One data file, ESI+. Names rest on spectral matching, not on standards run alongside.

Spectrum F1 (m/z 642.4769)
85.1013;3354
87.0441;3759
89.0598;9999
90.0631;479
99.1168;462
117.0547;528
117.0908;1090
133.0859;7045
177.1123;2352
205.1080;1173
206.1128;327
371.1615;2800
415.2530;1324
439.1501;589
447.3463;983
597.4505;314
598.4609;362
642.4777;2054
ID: Likely formula C32H64O11 ([M+NH4]+, ion C32H68NO11+). Likely class: Carboxylic acids and derivatives. Confidence 0.97. tR 11.1 min.
Peaks: 85.1013 C6H13+ | 87.0441 C4H7O2+ | 89.0598 C4H9O2+ | 99.1168 C7H15+ | 117.0547 C5H9O3+ | 117.0908 C6H13O2+ | 133.0859 C6H13O3+ | 177.1123 C8H17O4+ | 205.1080 C9H17O5+ | 415.2530 C18H39O10+ | 642.4777 C32H68NO11+ precursor

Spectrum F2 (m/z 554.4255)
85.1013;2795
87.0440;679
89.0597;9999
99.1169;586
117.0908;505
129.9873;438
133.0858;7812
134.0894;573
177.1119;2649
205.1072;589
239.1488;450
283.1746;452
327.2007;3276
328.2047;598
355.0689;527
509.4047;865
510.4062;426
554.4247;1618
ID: Likely formula C28H56O9 ([M+NH4]+, ion C28H60NO9+). Likely class: Carboxylic acids and derivatives. Confidence 0.93. tR 11.1 min.
Peaks: 85.1013 C6H13+ | 87.0440 C4H7O2+ | 89.0597 C4H9O2+ | 99.1169 C7H15+ | 117.0908 C6H13O2+ | 133.0858 C6H13O3+ | 177.1119 C8H17O4+ | 205.1072 C9H17O5+ | 239.1488 C10H23O6+ | 283.1746 C12H27O7+ | 327.2007 C14H31O8+ | 509.4047 C27H57O8+ | 554.4247 C28H60NO9+ precursor
Ranked candidates for C28H56O9 [M+NH4]+: 0.14 CCCCCCCCCCCCCOCCOCCOCCOCCOCCOCCOCCOC=O (in silico) | 0.86 something else

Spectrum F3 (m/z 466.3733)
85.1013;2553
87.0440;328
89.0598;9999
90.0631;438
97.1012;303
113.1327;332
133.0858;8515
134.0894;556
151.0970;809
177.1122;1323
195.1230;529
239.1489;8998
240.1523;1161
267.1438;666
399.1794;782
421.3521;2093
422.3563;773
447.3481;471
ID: Likely formula C24H48O7 ([M+NH4]+, ion C24H52NO7+). Likely class: Carboxylic acids and derivatives. Confidence 0.96. tR 11.2 min.
Peaks: 85.1013 C6H13+ | 151.0970 C6H15O4+ | 195.1230 C8H19O5+ | 239.1489 C10H23O6+ | 267.1438 C11H23O7+ | 421.3521 C23H49O6+

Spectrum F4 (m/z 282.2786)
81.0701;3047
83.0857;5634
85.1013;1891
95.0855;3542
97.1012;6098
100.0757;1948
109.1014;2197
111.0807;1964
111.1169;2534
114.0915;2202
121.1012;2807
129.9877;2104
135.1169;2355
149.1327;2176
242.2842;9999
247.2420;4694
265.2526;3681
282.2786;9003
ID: Ion formula C18H36NO+; adduct and structure open. May be an in-source fragment. Confidence 1.00. tR 11.2 min.
Peaks: 81.0701 C6H9+ | 83.0857 C6H11+ | 85.1013 C6H13+ | 95.0855 C7H11+ | 97.1012 C7H13+ | 100.0757 C5H10NO+ | 109.1014 C8H13+ | 111.0807 C7H11O+ | 111.1169 C8H15+ | 114.0915 C6H12NO+ | 121.1012 C9H13+ | 135.1169 C10H15+ | 149.1327 C11H17+ | 247.2420 C18H31+ | 265.2526 C18H33O+ | 282.2786 C18H36NO+ precursor

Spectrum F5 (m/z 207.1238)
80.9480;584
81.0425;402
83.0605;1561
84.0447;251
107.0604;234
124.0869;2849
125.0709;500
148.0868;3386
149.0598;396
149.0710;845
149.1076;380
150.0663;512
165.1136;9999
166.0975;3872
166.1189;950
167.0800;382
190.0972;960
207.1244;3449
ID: Ion formula C10H15N4O+; adduct and structure open. Confidence 1.00. tR 11.4 min.
Peaks: 83.0605 C4H7N2+ | 124.0869 C6H10N3+ | 125.0709 C6H9N2O+ | 148.0868 C8H10N3+ | 149.0710 C8H9N2O+ | 150.0663 C7H8N3O+ | 165.1136 C8H13N4+ | 166.0975 C8H12N3O+ | 190.0972 C10H12N3O+ | 207.1244 C10H15N4O+ precursor

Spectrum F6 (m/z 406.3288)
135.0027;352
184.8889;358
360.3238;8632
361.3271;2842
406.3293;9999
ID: Likely formula C23H45NO3 ([M+Na]+, ion C23H45NNaO3+). Another ion of the same compound would help confirm this. Confidence 0.92. tR 11.5 min.
Peaks: 360.3238 C22H43NNaO+ | 406.3293 C23H45NNaO3+ precursor

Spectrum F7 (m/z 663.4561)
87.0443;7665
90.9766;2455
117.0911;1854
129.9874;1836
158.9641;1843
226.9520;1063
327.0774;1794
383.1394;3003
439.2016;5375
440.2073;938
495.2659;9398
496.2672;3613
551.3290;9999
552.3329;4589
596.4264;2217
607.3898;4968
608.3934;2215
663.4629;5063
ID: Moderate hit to Tris(2,4-di-tert-butylphenyl)phosphate, CC(C)(C)c1ccc(OP(=O)(Oc2ccc(C(C)(C)C)cc2C(C)(C)C)Oc2ccc(C(C)(C)C)cc2C(C)(C)C)c(C(C)(C)C)c1; C42H63O4P as [M+H]+. The formula is firmer than the structure. Belongs to Organic acids and derivatives > Organic phosphoric acids and derivatives. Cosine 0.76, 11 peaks. tR 11.8 min.
Peaks: 327.0774 C18H16O4P+ | 383.1394 C22H24O4P+ | 439.2016 C26H32O4P+ | 495.2659 C30H40O4P+ | 551.3290 C34H48O4P+ | 607.3898 C38H56O4P+

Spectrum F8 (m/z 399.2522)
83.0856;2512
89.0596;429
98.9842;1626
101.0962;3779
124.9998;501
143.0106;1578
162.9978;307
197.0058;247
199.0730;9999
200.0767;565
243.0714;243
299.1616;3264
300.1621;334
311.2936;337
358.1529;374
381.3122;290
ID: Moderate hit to Tri(butoxyethyl)phosphate, CCCCOCCOP(=O)(OCCOCCCC)OCCOCCCC; C18H39O7P as [M+H]+. The formula is firmer than the structure. Class: Organic acids and derivatives / Organic phosphoric acids and derivatives. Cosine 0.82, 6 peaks. tR 11.8 min.
Peaks: 83.0856 C6H11+ | 98.9842 H4O4P+ | 101.0962 C6H13O+ | 124.9998 C2H6O4P+ | 143.0106 C2H8O5P+ | 199.0730 C6H16O5P+ | 299.1616 C12H28O6P+

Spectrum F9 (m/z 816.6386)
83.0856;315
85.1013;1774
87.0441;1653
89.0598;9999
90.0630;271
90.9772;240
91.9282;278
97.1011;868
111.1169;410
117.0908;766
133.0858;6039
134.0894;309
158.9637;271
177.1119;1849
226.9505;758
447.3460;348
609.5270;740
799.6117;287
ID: Likely formula C42H86O13 ([M+NH4]+, ion C42H90NO13+). Likely class: Organooxygen compounds. Confidence 0.95. tR 12.5 min.
Peaks: 85.1013 C6H13+ | 87.0441 C4H7O2+ | 89.0598 C4H9O2+ | 97.1011 C7H13+ | 111.1169 C8H15+ | 117.0908 C6H13O2+ | 133.0858 C6H13O3+ | 177.1119 C8H17O4+
Ranked candidates for C42H86O13 [M+NH4]+: 0.48 CCCCCCCCCCCCCCCCCCOCCOCCOCCOCCOCCOCCOCCOCCOCCOCCOCCOCCO | 0.03 CCCCCCCCC(CCCCCCCC)COCCOCCOCCOCCOCCOCCOCCOCCOCCOCCOCCOCCO | 0.49 something else

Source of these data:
Mass spectrometer: Q Exactive
This injection: method: positive mode; run type: blank
Data set: Marine DOM Hawaii K-Bay Survey
